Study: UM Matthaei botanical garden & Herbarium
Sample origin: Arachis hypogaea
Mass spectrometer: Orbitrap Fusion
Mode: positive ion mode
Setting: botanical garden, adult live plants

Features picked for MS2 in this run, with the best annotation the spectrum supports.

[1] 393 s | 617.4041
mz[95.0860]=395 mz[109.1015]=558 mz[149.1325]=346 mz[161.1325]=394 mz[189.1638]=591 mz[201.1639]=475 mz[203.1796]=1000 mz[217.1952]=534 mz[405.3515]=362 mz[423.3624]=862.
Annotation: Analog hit: a known compound | CC(=O)OCC1(C)C(OC(C)=O)CCC2(C)CC3CCC4C(=CC(=O)C5C(C)(C)C(OC(C)=O)CCC45C)CC3(C)CC21 | [M+H]+ | delta +18.0106 | +H2O. 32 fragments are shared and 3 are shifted. Ion formula C36H57O8+. Likely change: water added: a hydrated form, or a less dehydrated ion of the same compound. Treat the relationship as a lead only.
Peak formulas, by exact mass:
95.0860 = C7H11+
109.1015 = C8H13+
149.1325 = C11H17+
161.1325 = C12H17+
201.1639 = C15H21+
203.1796 = C15H23+
217.1952 = C16H25+
405.3515 = C30H45+
423.3624 = C30H47O+

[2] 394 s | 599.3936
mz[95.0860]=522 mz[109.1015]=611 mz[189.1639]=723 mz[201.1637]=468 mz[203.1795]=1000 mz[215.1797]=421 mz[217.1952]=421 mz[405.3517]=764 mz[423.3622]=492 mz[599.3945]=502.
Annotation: Ion formula C36H55O7+; adduct and structure open.
Peak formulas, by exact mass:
95.0860 = C7H11+
109.1015 = C8H13+
201.1637 = C15H21+
203.1795 = C15H23+
215.1797 = C16H23+
217.1952 = C16H25+
405.3517 = C30H45+
423.3622 = C30H47O+
599.3945 = C36H55O7+ precursor

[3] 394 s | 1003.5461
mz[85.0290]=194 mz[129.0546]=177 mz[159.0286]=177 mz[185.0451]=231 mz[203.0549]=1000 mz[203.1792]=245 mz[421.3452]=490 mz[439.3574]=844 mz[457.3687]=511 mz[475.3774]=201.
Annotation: C50H83O20+; most likely C50H82O20 as [M+H]+. No structure assigned.
Peak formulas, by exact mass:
85.0290 = C4H5O2+
129.0546 = C6H9O3+
159.0286 = C6H7O5+
185.0451 = C8H9O5+
203.0549 = C8H11O6+
203.1792 = C15H23+
421.3452 = C30H45O+
439.3574 = C30H47O2+
457.3687 = C30H49O3+
475.3774 = C30H51O4+

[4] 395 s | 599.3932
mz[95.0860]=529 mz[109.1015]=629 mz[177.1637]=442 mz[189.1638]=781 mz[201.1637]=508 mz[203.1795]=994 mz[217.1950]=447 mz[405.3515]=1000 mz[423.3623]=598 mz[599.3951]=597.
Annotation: Ion formula C36H55O7+; adduct and structure open.
Peak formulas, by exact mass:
95.0860 = C7H11+
109.1015 = C8H13+
177.1637 = C13H21+
201.1637 = C15H21+
203.1795 = C15H23+
217.1950 = C16H25+
405.3515 = C30H45+
423.3623 = C30H47O+
599.3951 = C36H55O7+ precursor

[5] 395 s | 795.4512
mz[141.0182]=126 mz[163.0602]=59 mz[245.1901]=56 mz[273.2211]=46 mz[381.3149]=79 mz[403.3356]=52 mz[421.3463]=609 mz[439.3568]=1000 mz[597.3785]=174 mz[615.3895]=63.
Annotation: Ion formula C42H67O14+; adduct and structure open.
Peak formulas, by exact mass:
141.0182 = C6H5O4+
163.0602 = C6H11O5+
245.1901 = C17H25O+
273.2211 = C19H29O+
381.3149 = C27H41O+
403.3356 = C30H43+
421.3463 = C30H45O+
439.3568 = C30H47O2+
597.3785 = C36H53O7+
615.3895 = C36H55O8+

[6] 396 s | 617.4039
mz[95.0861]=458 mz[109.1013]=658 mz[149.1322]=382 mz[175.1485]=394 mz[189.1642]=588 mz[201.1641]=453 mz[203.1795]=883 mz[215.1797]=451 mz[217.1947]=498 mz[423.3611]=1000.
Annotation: Ion formula C36H57O8+; adduct and structure open.
Peak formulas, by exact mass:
95.0861 = C7H11+
109.1013 = C8H13+
149.1322 = C11H17+
175.1485 = C13H19+
201.1641 = C15H21+
203.1795 = C15H23+
215.1797 = C16H23+
217.1947 = C16H25+
423.3611 = C30H47O+
Possible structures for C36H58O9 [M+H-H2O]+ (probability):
soyasapogenol B 3-O-beta-glucuronide, CC1(C)CC(O)C2(C)CCC3(C)C(=CCC4C5(C)CCC(OC6OC(C(=O)O)C(O)C(O)C6O)C(C)(CO)C5CCC43C)C2C1 0.22
not listed 0.78

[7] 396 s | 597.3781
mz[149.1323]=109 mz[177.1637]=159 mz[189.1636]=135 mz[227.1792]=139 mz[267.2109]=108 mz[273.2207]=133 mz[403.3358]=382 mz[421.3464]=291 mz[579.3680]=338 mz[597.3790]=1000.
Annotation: Ion formula C36H53O7+; adduct and structure open.
Peak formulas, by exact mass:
149.1323 = C11H17+
177.1637 = C13H21+
227.1792 = C17H23+
267.2109 = C20H27+
273.2207 = C19H29O+
403.3358 = C30H43+
421.3464 = C30H45O+
579.3680 = C36H51O6+ (loss of H2O)
597.3790 = C36H53O7+ precursor

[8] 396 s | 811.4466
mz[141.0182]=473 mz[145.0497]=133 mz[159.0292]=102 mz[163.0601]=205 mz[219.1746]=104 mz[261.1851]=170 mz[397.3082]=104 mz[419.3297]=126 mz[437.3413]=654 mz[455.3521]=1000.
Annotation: C42H67O15+; most likely C42H66O15 as [M+H]+. No structure assigned.
Peak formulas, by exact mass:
141.0182 = C6H5O4+
145.0497 = C6H9O4+
159.0292 = C6H7O5+
163.0601 = C6H11O5+
219.1746 = C15H23O+
261.1851 = C17H25O2+
419.3297 = C30H43O+
437.3413 = C30H45O2+
455.3521 = C30H47O3+
Possible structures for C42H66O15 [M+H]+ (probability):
Azukisaponin III, CC1(C(=O)O)CCC2(C)CCC3(C)C(=CCC4C5(C)CCC(OC6OC(C(=O)O)C(O)C(O)C6OC6OC(CO)C(O)C(O)C6O)C(C)(CO)C5CCC43C)C2C1 0.12
not listed 0.88

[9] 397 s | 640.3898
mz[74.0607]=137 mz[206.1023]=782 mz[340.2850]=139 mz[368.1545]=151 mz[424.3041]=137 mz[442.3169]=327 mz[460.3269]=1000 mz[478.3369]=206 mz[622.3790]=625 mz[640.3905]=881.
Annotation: Ion formula C30H58NO13+; adduct and structure open.
Peak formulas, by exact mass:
74.0607 = C3H8NO+
206.1023 = C8H16NO5+
340.2850 = C20H38NO3+
368.1545 = C14H26NO10+
442.3169 = C24H44NO6+
460.3269 = C24H46NO7+
478.3369 = C24H48NO8+
622.3790 = C30H56NO12+ (loss of H2O)
640.3905 = C30H58NO13+ precursor

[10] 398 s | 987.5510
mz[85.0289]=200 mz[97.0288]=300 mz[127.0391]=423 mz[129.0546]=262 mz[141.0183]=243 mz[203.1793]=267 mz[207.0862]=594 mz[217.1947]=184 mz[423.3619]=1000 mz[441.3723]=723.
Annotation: C50H83O19+; most likely C50H82O19 as [M+H]+. No structure assigned.
Peak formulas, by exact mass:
85.0289 = C4H5O2+
97.0288 = C5H5O2+
127.0391 = C6H7O3+
129.0546 = C6H9O3+
141.0183 = C6H5O4+
203.1793 = C15H23+
207.0862 = C8H15O6+
217.1947 = C16H25+
423.3619 = C30H47O+
441.3723 = C30H49O2+

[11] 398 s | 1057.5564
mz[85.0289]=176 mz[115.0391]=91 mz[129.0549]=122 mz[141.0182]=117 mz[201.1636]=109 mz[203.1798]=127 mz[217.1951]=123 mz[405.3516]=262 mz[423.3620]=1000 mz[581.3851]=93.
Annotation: Ion formula C53H85O21+; adduct and structure open.
Peak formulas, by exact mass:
85.0289 = C4H5O2+
115.0391 = C5H7O3+
129.0549 = C6H9O3+
141.0182 = C6H5O4+
201.1636 = C15H21+
203.1798 = C15H23+
217.1951 = C16H25+
405.3516 = C30H45+
423.3620 = C30H47O+

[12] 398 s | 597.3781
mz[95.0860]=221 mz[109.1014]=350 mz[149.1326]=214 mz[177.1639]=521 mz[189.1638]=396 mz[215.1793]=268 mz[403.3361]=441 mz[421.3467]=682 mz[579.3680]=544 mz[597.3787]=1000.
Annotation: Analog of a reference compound (CC(=O)OCC1(C)C(OC(C)=O)CCC2(C)CC3CCC4=C(CC(=O)C5C4(C)CCC(OC(C)=O)C5(C)C)CC3(C)CC21); mass difference -2.0157, -H2. (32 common, 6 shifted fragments) Formula C36H52O7, [M+H]+. Suggests two fewer hydrogens (one more ring or double bond). The scaffold is a hypothesis.
Peak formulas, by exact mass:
95.0860 = C7H11+
109.1014 = C8H13+
149.1326 = C11H17+
177.1639 = C13H21+
215.1793 = C16H23+
403.3361 = C30H43+
421.3467 = C30H45O+
579.3680 = C36H51O6+ (loss of H2O)
597.3787 = C36H53O7+ precursor

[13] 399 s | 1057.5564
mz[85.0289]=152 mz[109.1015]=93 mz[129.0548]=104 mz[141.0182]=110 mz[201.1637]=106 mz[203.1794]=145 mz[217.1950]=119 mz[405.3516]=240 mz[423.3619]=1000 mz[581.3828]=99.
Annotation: Ion formula C53H85O21+; adduct and structure open.
Peak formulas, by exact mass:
85.0289 = C4H5O2+
109.1015 = C8H13+
129.0548 = C6H9O3+
141.0182 = C6H5O4+
201.1637 = C15H21+
203.1794 = C15H23+
217.1950 = C16H25+
405.3516 = C30H45+
423.3619 = C30H47O+

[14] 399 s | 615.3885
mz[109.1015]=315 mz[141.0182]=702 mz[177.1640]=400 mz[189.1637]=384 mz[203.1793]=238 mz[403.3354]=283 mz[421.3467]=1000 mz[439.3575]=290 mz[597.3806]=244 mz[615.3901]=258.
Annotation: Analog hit: a known compound | CC(=O)OCC1(C)C(OC(C)=O)CCC2(C)CC3CCC4=C(CC(=O)C5C4(C)CCC(OC(C)=O)C5(C)C)CC3(C)CC21 | [M+H]+ | delta +15.9949 | +O. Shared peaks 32, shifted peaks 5. Ion C36H55O8+, neutral C36H54O8. Probably an extra oxygen (hydroxylated or oxidized form); the site is not known. The link is tentative.
Peak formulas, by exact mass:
109.1015 = C8H13+
141.0182 = C6H5O4+
177.1640 = C13H21+
203.1793 = C15H23+
421.3467 = C30H45O+
439.3575 = C30H47O2+
597.3806 = C36H53O7+ (loss of H2O)
615.3901 = C36H55O8+ precursor

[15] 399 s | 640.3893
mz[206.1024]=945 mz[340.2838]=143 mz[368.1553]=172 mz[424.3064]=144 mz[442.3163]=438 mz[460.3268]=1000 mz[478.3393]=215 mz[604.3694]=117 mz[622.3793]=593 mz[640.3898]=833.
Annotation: Ion formula C30H58NO13+; adduct and structure open.
Peak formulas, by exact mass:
206.1024 = C8H16NO5+
340.2838 = C20H38NO3+
368.1553 = C14H26NO10+
442.3163 = C24H44NO6+
460.3268 = C24H46NO7+
478.3393 = C24H48NO8+
604.3694 = C30H54NO11+ (loss of 2 H2O)
622.3793 = C30H56NO12+ (loss of H2O)
640.3898 = C30H58NO13+ precursor

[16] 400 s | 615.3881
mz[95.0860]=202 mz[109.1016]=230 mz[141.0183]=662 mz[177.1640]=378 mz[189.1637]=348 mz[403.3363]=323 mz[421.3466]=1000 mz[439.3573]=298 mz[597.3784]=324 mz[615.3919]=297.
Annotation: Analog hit: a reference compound | CC(=O)OCC1(C)C(OC(C)=O)CCC2(C)CC3CCC4=C(CC(=O)C5C4(C)CCC(OC(C)=O)C5(C)C)CC3(C)CC21 | [M+H]+ | delta +15.9949 | +O. (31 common, 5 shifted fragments) Ion C36H55O8+, neutral C36H54O8. The link is tentative.
Peak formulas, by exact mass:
95.0860 = C7H11+
109.1016 = C8H13+
141.0183 = C6H5O4+
177.1640 = C13H21+
421.3466 = C30H45O+
439.3573 = C30H47O2+
597.3784 = C36H53O7+ (loss of H2O)
615.3919 = C36H55O8+ precursor

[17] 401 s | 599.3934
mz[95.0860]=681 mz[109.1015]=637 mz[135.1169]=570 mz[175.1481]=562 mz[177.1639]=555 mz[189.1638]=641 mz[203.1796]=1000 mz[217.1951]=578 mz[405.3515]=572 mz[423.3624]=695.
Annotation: Ion formula C36H55O7+; adduct and structure open.
Peak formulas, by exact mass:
95.0860 = C7H11+
109.1015 = C8H13+
135.1169 = C10H15+
175.1481 = C13H19+
177.1639 = C13H21+
203.1796 = C15H23+
217.1951 = C16H25+
405.3515 = C30H45+
423.3624 = C30H47O+

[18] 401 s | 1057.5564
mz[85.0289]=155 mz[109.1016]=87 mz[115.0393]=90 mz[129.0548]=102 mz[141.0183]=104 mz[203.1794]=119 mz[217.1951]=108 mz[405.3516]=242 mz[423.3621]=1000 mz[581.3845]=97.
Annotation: Ion formula C53H85O21+; adduct and structure open.
Peak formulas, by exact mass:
85.0289 = C4H5O2+
109.1016 = C8H13+
115.0393 = C5H7O3+
129.0548 = C6H9O3+
141.0183 = C6H5O4+
203.1794 = C15H23+
217.1951 = C16H25+
405.3516 = C30H45+
423.3621 = C30H47O+

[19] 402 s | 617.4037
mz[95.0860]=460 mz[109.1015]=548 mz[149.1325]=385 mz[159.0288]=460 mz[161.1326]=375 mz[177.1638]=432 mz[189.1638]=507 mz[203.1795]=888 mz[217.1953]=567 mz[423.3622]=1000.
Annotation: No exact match. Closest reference: a known compound, CC(=O)OCC1(C)C(OC(C)=O)CCC2(C)CC3CCC4C(=CC(=O)C5C(C)(C)C(OC(C)=O)CCC45C)CC3(C)CC21 ([M+H]+ 599.3942), shifted by +18.0106 (+H2O). (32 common, 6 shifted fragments) That gives C36H57O8+. Probably water added: a hydrated form, or a less dehydrated ion of the same compound; the site is not known. The scaffold is a hypothesis.
Peak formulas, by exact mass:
95.0860 = C7H11+
109.1015 = C8H13+
149.1325 = C11H17+
159.0288 = C6H7O5+
161.1326 = C12H17+
177.1638 = C13H21+
203.1795 = C15H23+
217.1953 = C16H25+
423.3622 = C30H47O+

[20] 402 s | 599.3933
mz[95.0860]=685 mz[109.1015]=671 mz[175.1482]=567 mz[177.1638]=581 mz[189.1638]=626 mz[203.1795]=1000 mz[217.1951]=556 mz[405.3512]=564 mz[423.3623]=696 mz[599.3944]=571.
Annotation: Ion formula C36H55O7+; adduct and structure open.
Peak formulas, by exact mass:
95.0860 = C7H11+
109.1015 = C8H13+
175.1482 = C13H19+
177.1638 = C13H21+
203.1795 = C15H23+
217.1951 = C16H25+
405.3512 = C30H45+
423.3623 = C30H47O+
599.3944 = C36H55O7+ precursor

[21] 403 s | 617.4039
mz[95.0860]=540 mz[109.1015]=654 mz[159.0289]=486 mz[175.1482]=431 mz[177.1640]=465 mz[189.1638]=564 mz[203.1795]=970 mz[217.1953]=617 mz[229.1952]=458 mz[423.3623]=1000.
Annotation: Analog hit: a known compound | CC(=O)OCC1(C)C(OC(C)=O)CCC2(C)CC3CCC4C(=CC(=O)C5C(C)(C)C(OC(C)=O)CCC45C)CC3(C)CC21 | [M+H]+ | delta +18.0106 | +H2O. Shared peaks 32, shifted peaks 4. Ion formula C36H57O8+. Most simply water added: a hydrated form, or a less dehydrated ion of the same compound, position undetermined. The scaffold is a hypothesis.
Peak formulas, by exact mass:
95.0860 = C7H11+
109.1015 = C8H13+
159.0289 = C6H7O5+
175.1482 = C13H19+
177.1640 = C13H21+
203.1795 = C15H23+
217.1953 = C16H25+
229.1952 = C17H25+
423.3623 = C30H47O+

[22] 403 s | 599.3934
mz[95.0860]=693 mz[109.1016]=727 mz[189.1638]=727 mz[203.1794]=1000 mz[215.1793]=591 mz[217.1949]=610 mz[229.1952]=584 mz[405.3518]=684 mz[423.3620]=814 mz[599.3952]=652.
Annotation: Ion formula C36H55O7+; adduct and structure open.
Peak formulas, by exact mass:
95.0860 = C7H11+
109.1016 = C8H13+
203.1794 = C15H23+
215.1793 = C16H23+
217.1949 = C16H25+
229.1952 = C17H25+
405.3518 = C30H45+
423.3620 = C30H47O+
599.3952 = C36H55O7+ precursor

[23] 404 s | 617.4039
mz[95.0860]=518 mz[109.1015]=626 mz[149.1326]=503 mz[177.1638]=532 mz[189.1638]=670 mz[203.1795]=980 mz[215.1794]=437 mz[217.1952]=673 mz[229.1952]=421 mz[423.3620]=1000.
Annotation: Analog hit: a known compound | CC(=O)OCC1(C)C(OC(C)=O)CCC2(C)CC3CCC4C(=CC(=O)C5C(C)(C)C(OC(C)=O)CCC45C)CC3(C)CC21 | [M+H]+ | delta +18.0106 | +H2O. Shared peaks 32, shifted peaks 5. Ion formula C36H57O8+. Probably water added: a hydrated form, or a less dehydrated ion of the same compound; the site is not known. The scaffold is a hypothesis.
Peak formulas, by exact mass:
95.0860 = C7H11+
109.1015 = C8H13+
149.1326 = C11H17+
177.1638 = C13H21+
203.1795 = C15H23+
215.1794 = C16H23+
217.1952 = C16H25+
229.1952 = C17H25+
423.3620 = C30H47O+

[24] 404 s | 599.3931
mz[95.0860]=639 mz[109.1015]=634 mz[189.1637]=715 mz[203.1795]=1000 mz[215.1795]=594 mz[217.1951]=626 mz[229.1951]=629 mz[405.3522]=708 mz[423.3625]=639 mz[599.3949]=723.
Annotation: Ion formula C36H55O7+; adduct and structure open.
Peak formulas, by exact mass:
95.0860 = C7H11+
109.1015 = C8H13+
203.1795 = C15H23+
215.1795 = C16H23+
217.1951 = C16H25+
229.1951 = C17H25+
405.3522 = C30H45+
423.3625 = C30H47O+
599.3949 = C36H55O7+ precursor

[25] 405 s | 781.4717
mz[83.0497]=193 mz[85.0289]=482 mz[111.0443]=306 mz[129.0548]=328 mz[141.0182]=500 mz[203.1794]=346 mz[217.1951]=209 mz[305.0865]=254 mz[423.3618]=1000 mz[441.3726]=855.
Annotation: C42H69O13+; most likely C42H68O13 as [M+H]+. No structure assigned.
Peak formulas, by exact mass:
83.0497 = C5H7O+
85.0289 = C4H5O2+
111.0443 = C6H7O2+
129.0548 = C6H9O3+
141.0182 = C6H5O4+
203.1794 = C15H23+
217.1951 = C16H25+
305.0865 = C12H17O9+
423.3618 = C30H47O+
441.3726 = C30H49O2+

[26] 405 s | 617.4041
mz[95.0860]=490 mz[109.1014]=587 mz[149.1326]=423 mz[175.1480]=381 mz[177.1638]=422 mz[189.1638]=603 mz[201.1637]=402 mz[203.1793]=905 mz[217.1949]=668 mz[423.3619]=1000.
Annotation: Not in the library, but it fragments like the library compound (CC(=O)OCC1(C)C(OC(C)=O)CCC2(C)CC3CCC4C(=CC(=O)C5C(C)(C)C(OC(C)=O)CCC45C)CC3(C)CC21) offset by +18.0106 = +H2O. (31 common, 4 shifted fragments) Ion formula C36H57O8+. Most simply water added: a hydrated form, or a less dehydrated ion of the same compound, position undetermined. The formula is firmer than the structure.
Peak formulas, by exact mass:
95.0860 = C7H11+
109.1014 = C8H13+
149.1326 = C11H17+
175.1480 = C13H19+
177.1638 = C13H21+
201.1637 = C15H21+
203.1793 = C15H23+
217.1949 = C16H25+
423.3619 = C30H47O+

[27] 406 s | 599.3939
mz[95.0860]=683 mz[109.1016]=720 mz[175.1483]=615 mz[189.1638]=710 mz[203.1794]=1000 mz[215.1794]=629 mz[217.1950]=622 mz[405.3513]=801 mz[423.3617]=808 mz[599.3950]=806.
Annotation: Ion formula C36H55O7+; adduct and structure open.
Peak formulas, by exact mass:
95.0860 = C7H11+
109.1016 = C8H13+
175.1483 = C13H19+
203.1794 = C15H23+
215.1794 = C16H23+
217.1950 = C16H25+
405.3513 = C30H45+
423.3617 = C30H47O+
599.3950 = C36H55O7+ precursor

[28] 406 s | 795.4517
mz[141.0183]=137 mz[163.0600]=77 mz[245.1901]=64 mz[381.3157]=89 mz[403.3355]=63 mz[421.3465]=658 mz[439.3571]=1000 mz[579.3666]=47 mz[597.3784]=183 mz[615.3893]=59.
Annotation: Ion formula C42H67O14+; adduct and structure open.
Peak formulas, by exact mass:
141.0183 = C6H5O4+
163.0600 = C6H11O5+
245.1901 = C17H25O+
381.3157 = C27H41O+
403.3355 = C30H43+
421.3465 = C30H45O+
439.3571 = C30H47O2+
597.3784 = C36H53O7+
615.3893 = C36H55O8+

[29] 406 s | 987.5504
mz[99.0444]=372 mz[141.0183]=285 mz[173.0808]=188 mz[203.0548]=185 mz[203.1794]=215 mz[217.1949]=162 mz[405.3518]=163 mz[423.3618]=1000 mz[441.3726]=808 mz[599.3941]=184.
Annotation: C50H83O19+; most likely C50H82O19 as [M+H]+. No structure assigned.
Peak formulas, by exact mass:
99.0444 = C5H7O2+
141.0183 = C6H5O4+
173.0808 = C8H13O4+
203.0548 = C8H11O6+
203.1794 = C15H23+
217.1949 = C16H25+
405.3518 = C30H45+
423.3618 = C30H47O+
441.3726 = C30H49O2+
599.3941 = C36H55O7+

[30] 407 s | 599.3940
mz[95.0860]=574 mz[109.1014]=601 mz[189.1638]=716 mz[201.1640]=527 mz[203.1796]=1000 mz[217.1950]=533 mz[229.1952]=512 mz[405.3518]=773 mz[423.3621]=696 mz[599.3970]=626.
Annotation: Ion formula C36H55O7+; adduct and structure open.
Peak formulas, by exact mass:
95.0860 = C7H11+
109.1014 = C8H13+
201.1640 = C15H21+
203.1796 = C15H23+
217.1950 = C16H25+
229.1952 = C17H25+
405.3518 = C30H45+
423.3621 = C30H47O+
599.3970 = C36H55O7+ precursor

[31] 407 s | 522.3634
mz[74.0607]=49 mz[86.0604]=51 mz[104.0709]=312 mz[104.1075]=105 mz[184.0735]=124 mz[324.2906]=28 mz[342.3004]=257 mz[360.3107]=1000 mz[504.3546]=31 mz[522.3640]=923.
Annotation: C26H52NO9+; most likely C26H51NO9 as [M+H]+. No structure assigned.
Peak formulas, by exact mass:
74.0607 = C3H8NO+
86.0604 = C4H8NO+
104.0709 = C4H10NO2+
104.1075 = C5H14NO+
184.0735 = C9H12O4+•
342.3004 = C20H40NO3+
360.3107 = C20H42NO4+
522.3640 = C26H52NO9+ precursor

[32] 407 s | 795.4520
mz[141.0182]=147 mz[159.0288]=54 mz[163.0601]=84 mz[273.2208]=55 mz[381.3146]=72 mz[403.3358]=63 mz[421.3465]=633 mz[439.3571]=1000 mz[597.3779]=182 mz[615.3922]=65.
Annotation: Ion formula C42H67O14+; adduct and structure open.
Peak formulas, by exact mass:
141.0182 = C6H5O4+
159.0288 = C6H7O5+
163.0601 = C6H11O5+
273.2208 = C19H29O+
381.3146 = C27H41O+
403.3358 = C30H43+
421.3465 = C30H45O+
439.3571 = C30H47O2+
597.3779 = C36H53O7+
615.3922 = C36H55O8+

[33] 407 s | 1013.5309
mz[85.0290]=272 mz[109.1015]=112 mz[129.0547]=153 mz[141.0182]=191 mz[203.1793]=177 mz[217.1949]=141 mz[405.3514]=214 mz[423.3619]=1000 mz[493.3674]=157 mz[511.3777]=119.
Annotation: Ion formula C51H81O20+; adduct and structure open.
Peak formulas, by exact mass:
85.0290 = C4H5O2+
109.1015 = C8H13+
129.0547 = C6H9O3+
141.0182 = C6H5O4+
203.1793 = C15H23+
217.1949 = C16H25+
405.3514 = C30H45+
423.3619 = C30H47O+
493.3674 = C33H49O3+
511.3777 = C33H51O4+
Possible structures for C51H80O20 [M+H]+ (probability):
CC1OC(OC2C(OC3C(OC4CCC5(C)C(CCC6(C)C5CC=C5C7CC(C)(C)CC(OC=CC(=O)O)C7(C)CCC56C)C4(C)CO)OC(C(=O)O)C(O)C3O)OC(CO)C(O)C2O)C(O)C(O)C1O 0.20
not listed 0.80

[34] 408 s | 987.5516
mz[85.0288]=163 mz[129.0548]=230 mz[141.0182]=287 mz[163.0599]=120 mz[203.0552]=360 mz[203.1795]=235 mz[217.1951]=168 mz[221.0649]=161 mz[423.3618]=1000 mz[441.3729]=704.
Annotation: C50H83O19+; most likely C50H82O19 as [M+H]+. No structure assigned.
Peak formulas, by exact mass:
85.0288 = C4H5O2+
129.0548 = C6H9O3+
141.0182 = C6H5O4+
163.0599 = C6H11O5+
203.0552 = C8H11O6+
203.1795 = C15H23+
217.1951 = C16H25+
221.0649 = C8H13O7+
423.3618 = C30H47O+
441.3729 = C30H49O2+

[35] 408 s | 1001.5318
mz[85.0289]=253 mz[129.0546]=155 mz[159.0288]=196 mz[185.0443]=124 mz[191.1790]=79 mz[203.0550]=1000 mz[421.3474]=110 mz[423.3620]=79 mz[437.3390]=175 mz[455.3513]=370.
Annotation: C50H81O20+; most likely C50H80O20 as [M+H]+. No structure assigned.
Peak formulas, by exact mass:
85.0289 = C4H5O2+
129.0546 = C6H9O3+
159.0288 = C6H7O5+
185.0443 = C8H9O5+
191.1790 = C14H23+
203.0550 = C8H11O6+
421.3474 = C30H45O+
423.3620 = C30H47O+
455.3513 = C30H47O3+

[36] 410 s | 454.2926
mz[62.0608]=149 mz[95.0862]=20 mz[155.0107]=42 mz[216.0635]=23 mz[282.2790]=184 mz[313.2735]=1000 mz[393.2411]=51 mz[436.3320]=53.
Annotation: Level 3: LPE 16:0 | C21H44NO7P | [M+H]+. Branching and the place of the chain on the backbone are not determined.
Peak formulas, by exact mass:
62.0608 = C2H8NO+
155.0107 = C3H8O5P+
282.2790 = C18H36NO+
313.2735 = C19H37O3+
393.2411 = C19H38O6P+ (loss of C2H7NO)

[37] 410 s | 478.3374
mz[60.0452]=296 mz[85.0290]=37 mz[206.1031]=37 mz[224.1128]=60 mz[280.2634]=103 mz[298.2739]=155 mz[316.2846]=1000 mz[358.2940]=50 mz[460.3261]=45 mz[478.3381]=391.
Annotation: Ion formula C24H48NO8+; adduct and structure open.
Peak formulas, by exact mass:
60.0452 = C2H6NO+
224.1128 = C8H18NO6+
280.2634 = C18H34NO+
298.2739 = C18H36NO2+
316.2846 = C18H38NO3+
358.2940 = C20H40NO4+
460.3261 = C24H46NO7+ (loss of H2O)
478.3381 = C24H48NO8+ precursor

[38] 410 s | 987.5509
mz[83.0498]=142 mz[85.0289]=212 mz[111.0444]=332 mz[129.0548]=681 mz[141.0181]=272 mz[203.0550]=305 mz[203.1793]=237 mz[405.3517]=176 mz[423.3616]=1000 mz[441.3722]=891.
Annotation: C50H83O19+; most likely C50H82O19 as [M+H]+. No structure assigned.
Peak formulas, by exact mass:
83.0498 = C5H7O+
85.0289 = C4H5O2+
111.0444 = C6H7O2+
129.0548 = C6H9O3+
141.0181 = C6H5O4+
203.0550 = C8H11O6+
203.1793 = C15H23+
405.3517 = C30H45+
423.3616 = C30H47O+
441.3722 = C30H49O2+
